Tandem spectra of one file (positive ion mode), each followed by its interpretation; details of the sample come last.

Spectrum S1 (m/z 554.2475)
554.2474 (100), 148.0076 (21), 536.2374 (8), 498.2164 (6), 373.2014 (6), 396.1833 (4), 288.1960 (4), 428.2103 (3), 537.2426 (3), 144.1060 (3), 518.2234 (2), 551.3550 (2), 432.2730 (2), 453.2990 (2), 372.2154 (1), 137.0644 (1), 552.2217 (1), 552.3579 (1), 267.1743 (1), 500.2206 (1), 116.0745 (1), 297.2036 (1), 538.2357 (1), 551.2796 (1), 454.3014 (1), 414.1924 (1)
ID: Ion C27H42NO7P2+; neutral C27H41NO7P2, RDBE 9; structure open. Observed at 4.7 min.
Annotated peaks: 288.1960: C18H26NO2+; 498.2164: C24H38NO6P2+ loss of C3H4O; 518.2234: C27H38NO5P2+ loss of 2 H2O; 536.2374: C27H40NO6P2+ loss of H2O; 554.2474: C27H42NO7P2+ (precursor)

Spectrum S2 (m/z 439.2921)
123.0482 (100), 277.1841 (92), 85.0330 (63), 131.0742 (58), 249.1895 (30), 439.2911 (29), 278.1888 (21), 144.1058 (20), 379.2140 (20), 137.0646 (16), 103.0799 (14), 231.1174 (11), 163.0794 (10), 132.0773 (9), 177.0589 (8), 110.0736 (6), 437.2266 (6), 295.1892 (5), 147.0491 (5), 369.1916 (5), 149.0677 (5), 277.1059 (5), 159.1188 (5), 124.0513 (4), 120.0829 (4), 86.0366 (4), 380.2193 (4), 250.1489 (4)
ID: No confident match or formula. Observed at 4.8 min.

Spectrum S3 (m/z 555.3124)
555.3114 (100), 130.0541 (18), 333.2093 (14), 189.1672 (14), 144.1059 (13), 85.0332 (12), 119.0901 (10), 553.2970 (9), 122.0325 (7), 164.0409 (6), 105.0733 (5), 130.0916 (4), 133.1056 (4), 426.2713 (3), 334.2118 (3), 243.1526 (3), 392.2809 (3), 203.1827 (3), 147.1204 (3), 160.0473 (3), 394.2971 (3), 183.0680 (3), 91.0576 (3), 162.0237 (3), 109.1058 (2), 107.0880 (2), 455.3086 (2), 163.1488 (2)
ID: Unassigned. Observed at 5.3 min.

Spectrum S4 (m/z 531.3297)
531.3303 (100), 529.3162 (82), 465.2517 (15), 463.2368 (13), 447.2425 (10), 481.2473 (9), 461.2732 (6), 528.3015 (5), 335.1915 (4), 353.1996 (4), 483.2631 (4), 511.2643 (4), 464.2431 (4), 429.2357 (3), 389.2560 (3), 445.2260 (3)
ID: Unassigned. Observed at 5.3 min.

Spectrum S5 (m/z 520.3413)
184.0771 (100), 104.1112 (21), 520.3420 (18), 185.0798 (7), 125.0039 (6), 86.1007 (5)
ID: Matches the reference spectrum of LPC 18:2: C26H50NO7P, ion [M+H]+. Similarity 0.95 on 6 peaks. Observed at 6.4 min.
Annotated peaks: 184.0771: C12H10NO+; 520.3420: C26H51NO7P+ (precursor)

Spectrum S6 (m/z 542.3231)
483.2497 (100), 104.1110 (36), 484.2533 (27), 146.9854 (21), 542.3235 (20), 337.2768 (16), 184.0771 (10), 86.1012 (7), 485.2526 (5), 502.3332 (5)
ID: Likely formula C26H50NO7P ([M+Na]+, ion C26H50NNaO7P+). (p = 0.99). Observed at 6.4 min.
Annotated peaks: 146.9854: C4H4O4P+; 184.0771: C12H10NO+; 337.2768: C21H37O3+; 483.2497: C23H41NaO7P+ loss of C3H9N; 542.3235: C26H50NNaO7P+ (precursor)

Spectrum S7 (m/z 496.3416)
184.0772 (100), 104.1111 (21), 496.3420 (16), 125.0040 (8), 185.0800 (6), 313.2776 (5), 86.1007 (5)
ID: [M]+ of LPC 16:0, C24H51NO7P; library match, given at the level the spectrum supports. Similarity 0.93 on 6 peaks. Observed at 6.7 min.
Annotated peaks: 184.0772: C12H10NO+; 313.2776: C19H37O3+; 496.3420: C24H51NO7P+ (precursor)

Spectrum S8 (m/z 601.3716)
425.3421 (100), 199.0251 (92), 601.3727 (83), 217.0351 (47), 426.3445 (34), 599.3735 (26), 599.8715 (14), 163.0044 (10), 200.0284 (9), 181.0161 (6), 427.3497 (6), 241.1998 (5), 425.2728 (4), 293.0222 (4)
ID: Composition C33H54NaO8+; not identified further. This ion alone may not settle the call. (p = 0.91). Observed at 6.9 min.
Annotated peaks: 199.0251: C8H7O6+; 425.2728: C25H38NaO4+; 425.3421: C27H46NaO2+; 601.3727: C33H54NaO8+ (precursor)

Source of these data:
Source: Mus musculus
Mass spectrometer: impact
Extract: 50% methanol
Method: LC-MS C18 positive ESI, maXis Impact
Latitude and longitude as deposited: 32.84 N, 117.26 W
Treatment: Trypanosoma cruzi infection (CL+Luc)
Health: Chagas disease (infected)
Time: day 10 post-infection
Material: feces
Infection phase: post
Tags: Chagas, fecal, Trypanosoma cruzi
